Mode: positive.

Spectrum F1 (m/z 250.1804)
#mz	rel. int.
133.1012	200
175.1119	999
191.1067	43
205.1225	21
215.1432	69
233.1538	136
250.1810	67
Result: Ion formula C15H24NO2+; adduct and structure open. Likely class: Benzene and substituted derivatives. tR 507 s.

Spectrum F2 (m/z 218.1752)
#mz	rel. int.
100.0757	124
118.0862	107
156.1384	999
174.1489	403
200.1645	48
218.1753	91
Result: Ion formula C11H24NO3+; adduct and structure open. tR 518 s.

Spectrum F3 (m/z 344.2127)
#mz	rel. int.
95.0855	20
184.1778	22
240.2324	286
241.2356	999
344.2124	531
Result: Unassigned. tR 514 s.

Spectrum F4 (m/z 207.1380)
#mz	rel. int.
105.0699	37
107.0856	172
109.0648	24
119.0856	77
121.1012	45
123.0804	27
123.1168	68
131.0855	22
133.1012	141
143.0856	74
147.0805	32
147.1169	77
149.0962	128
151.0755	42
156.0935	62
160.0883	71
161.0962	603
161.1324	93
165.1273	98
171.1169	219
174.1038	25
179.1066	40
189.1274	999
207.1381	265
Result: Ion C13H19O2+, likely [M+H]+ of C13H18O2; structure open. tR 513 s.

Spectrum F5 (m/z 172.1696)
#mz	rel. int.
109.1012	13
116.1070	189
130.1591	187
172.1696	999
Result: Ion C10H22NO+, likely [M+H]+ of C10H21NO; structure open. Likely class: Carboxylic acids and derivatives. tR 514 s.
Chance of each structure for C10H21NO [M+H]+: N,N-Dibutylacetamide, CCCCN(CCCC)C(C)=O (0.17) | none of these (0.83)

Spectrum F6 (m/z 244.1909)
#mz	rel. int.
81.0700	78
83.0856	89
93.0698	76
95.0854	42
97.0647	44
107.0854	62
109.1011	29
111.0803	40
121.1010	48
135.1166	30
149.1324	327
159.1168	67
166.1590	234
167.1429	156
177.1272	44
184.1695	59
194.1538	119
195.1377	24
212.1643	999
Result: Ion C13H26NO3+, likely [M+H]+ of C13H25NO3; structure open. Likely class: Fatty Acyls. tR 502 s.

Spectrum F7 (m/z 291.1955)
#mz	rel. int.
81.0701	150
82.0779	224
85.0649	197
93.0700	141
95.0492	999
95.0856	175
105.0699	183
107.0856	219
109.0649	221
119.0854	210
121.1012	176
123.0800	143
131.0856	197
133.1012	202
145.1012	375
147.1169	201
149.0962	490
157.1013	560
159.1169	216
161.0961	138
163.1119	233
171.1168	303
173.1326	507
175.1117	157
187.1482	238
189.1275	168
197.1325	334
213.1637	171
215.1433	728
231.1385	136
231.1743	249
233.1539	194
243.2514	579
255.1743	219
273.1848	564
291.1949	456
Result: Ion formula C18H27O3+; adduct and structure open. tR 515 s.

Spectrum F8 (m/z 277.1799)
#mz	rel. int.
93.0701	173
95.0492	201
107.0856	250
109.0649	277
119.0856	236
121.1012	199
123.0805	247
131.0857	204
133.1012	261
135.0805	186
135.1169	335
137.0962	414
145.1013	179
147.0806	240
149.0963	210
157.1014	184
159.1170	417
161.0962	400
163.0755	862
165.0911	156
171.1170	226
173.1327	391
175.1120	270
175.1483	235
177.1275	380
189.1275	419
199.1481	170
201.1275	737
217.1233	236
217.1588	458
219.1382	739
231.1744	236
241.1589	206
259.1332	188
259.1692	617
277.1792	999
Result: Ion formula C17H25O3+; adduct and structure open. tR 504 s.

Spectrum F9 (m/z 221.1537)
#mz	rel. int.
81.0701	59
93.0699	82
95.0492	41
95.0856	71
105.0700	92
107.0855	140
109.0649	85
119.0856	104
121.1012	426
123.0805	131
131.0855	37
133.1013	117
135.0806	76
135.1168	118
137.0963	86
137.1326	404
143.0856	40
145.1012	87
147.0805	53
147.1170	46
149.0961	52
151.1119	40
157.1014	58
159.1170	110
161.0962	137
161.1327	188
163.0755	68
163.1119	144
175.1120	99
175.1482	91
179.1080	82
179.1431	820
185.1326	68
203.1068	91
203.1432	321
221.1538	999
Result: Ion formula C14H21O2+; adduct and structure open. tR 510 s.

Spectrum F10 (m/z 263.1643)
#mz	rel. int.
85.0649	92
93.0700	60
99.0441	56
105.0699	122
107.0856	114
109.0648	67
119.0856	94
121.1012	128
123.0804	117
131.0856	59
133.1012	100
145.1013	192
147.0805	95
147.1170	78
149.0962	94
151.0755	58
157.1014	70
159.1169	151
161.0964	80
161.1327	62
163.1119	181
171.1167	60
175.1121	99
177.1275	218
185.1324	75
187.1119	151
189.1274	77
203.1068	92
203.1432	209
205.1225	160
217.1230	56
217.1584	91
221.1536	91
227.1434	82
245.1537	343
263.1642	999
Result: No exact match. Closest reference: Dihydroartemisinin, CC1CCC2C(C)C(O)OC3OC4(C)CCC1C32OO4 ([M+H-2H2O]+ 249.1485), shifted by +14.0157 (+CH2). Ion formula C16H23O3+. The link is tentative. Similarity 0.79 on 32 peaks. tR 513 s.

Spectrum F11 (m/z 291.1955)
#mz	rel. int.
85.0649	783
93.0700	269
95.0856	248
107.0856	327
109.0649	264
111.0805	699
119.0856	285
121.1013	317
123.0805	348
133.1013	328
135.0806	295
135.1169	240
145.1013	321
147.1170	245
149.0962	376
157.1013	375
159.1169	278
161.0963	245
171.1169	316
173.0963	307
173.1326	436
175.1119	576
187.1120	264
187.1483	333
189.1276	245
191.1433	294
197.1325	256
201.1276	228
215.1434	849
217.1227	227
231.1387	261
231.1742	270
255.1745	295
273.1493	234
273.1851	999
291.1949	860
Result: Ion formula C18H27O3+; adduct and structure open. tR 504 s.

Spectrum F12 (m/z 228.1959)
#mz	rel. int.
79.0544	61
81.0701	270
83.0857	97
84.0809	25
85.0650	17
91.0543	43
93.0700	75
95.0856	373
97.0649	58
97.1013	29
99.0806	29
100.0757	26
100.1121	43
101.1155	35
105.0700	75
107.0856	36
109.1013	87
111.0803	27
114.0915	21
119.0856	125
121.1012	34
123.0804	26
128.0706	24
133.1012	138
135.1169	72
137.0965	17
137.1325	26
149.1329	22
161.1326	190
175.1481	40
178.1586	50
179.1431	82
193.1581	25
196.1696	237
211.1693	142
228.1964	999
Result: Ion C13H26NO2+, likely [M+H]+ of C13H25NO2; structure open. tR 520 s.

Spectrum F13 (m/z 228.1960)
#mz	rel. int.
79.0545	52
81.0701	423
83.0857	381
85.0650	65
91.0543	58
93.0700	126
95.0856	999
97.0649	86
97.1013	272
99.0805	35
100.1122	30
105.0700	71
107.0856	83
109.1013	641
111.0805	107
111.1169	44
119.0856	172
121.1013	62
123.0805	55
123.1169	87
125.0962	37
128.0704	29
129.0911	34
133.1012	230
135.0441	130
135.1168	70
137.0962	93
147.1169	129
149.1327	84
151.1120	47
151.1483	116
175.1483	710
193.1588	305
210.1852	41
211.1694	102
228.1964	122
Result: Ion formula C13H26NO2+; adduct and structure open. Likely class: Fatty Acyls. tR 503 s.

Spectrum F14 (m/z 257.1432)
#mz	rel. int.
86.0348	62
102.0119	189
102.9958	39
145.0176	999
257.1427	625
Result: Ion C11H21N4OS+, likely [M+H]+ of C11H20N4OS; structure open. tR 502 s.

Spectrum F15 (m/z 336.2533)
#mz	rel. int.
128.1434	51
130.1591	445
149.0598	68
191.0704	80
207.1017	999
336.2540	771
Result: Tentative composition C20H34NO3+. tR 511 s.

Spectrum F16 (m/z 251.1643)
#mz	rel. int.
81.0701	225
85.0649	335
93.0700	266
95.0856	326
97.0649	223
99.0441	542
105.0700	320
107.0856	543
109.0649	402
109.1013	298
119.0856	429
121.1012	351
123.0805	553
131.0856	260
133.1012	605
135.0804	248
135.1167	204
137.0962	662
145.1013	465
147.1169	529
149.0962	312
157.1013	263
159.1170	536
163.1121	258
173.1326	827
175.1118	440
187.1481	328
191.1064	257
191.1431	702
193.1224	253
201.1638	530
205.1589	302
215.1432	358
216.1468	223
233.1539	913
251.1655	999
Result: Ion C15H23O3+, likely [M+H]+ of C15H22O3; structure open. tR 515 s.

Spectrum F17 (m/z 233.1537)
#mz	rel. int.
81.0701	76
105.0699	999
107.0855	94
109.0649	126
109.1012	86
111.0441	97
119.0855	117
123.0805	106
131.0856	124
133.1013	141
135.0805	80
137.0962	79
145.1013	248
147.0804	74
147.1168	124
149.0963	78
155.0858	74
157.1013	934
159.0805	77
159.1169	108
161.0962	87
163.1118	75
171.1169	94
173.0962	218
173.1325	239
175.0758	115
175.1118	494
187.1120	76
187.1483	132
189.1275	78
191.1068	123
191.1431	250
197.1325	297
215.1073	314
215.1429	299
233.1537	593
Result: Ion formula C15H21O2+; adduct and structure open. tR 502 s.

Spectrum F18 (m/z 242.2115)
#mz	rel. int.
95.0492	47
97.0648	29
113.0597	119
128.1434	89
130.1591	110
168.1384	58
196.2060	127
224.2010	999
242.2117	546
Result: Ion C14H28NO2+, likely [M+H]+ of C14H27NO2; structure open. tR 507 s.

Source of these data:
Source given for the study: environmental samples
Mass spectrometer: Q Exactive
Study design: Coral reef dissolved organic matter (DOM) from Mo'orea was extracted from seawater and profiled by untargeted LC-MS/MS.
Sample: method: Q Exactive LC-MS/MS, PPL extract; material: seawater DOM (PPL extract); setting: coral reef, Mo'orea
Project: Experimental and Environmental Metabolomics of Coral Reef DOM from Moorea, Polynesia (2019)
